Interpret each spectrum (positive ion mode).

Spectrum(id=1, prec_mz=384.3581, z="1+", mz_array=np.array([93.0704,107.0854,119.0856,121.1018,156.1384,170.1541,198.1852,212.2015,331.1893,384.3585]), intensity_array=np.array([22,21,21,30,194,51,854,25,26,1000]), ann=["","","","","C9H18NO+","C10H20NO+","C12H24NO+","","","C22H46N3O2+ (precursor)"])
Result: Likely formula C22H45N3O2 ([M+H]+, ion C22H46N3O2+). Confidence 0.72. It comes off at 470 s.

Spectrum(id=2, prec_mz=263.1639, z="1+", mz_array=np.array([107.0857,119.0858,133.1010,137.0963,147.0802,161.0965,203.1435,217.1576,245.1531,263.1646]), intensity_array=np.array([166,193,198,270,161,209,174,172,276,1000]), ann=["C8H11+","C9H11+","","C9H13O+","C10H11O+","C11H13O+","C14H19O+","","C16H21O2+","C16H23O3+ (precursor)"])
Result: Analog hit: Walleminone | C=C1CC(O)C(O)C(C)C(=O)CC2C1CC2(C)C | [M+H-H2O]+ | delta +27.9949 | +CO. That gives C16H23O3+. The formula is firmer than the structure. It comes off at 458 s.

Spectrum(id=3, prec_mz=432.2772, z="1+", mz_array=np.array([81.0705,83.0497,83.0860,95.0860,109.1015,121.1014,123.1169,126.0220,163.1115,208.0639]), intensity_array=np.array([246,201,98,275,191,168,137,1000,97,233]), ann=["C6H9+","","C6H11+","C7H11+","C8H13+","","C9H15+","C2H8NO3S+","C11H15O+","C7H14NO4S+"])
Result: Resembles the [M+H]+ spectrum of FA 18:2 amide of taurine (m/z 388.2516); the precursor differs by +C2H4O. Likely C22H41NO5S, observed as [M+H]+. The scaffold is a hypothesis. It comes off at 462 s.

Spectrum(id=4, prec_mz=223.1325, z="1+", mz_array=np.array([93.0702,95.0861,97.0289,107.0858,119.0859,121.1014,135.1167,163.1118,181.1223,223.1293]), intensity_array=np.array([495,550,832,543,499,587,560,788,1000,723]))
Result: No confident match or formula. It comes off at 460 s.

Spectrum(id=5, prec_mz=284.1852, z="1+", mz_array=np.array([107.0859,119.0857,123.1170,133.0645,145.1012,147.1168,156.0931,165.1270,171.1171,189.1273]), intensity_array=np.array([56,74,31,57,169,235,30,29,56,1000]), ann=["C8H11+","C9H11+","","C9H9O+","","C11H15+","","","C13H15+","C13H17O+"])
Result: Likely formula C15H22O4 ([M+NH4]+, ion C15H26NO4+). Confidence 0.99. It comes off at 463 s.

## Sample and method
Source given for the study: environmental samples
Instrument: Q Exactive
Preparation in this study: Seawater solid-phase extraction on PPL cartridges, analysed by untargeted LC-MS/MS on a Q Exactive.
Material: coastal sea water DOM
Extract: PPL solid-phase extraction
Project: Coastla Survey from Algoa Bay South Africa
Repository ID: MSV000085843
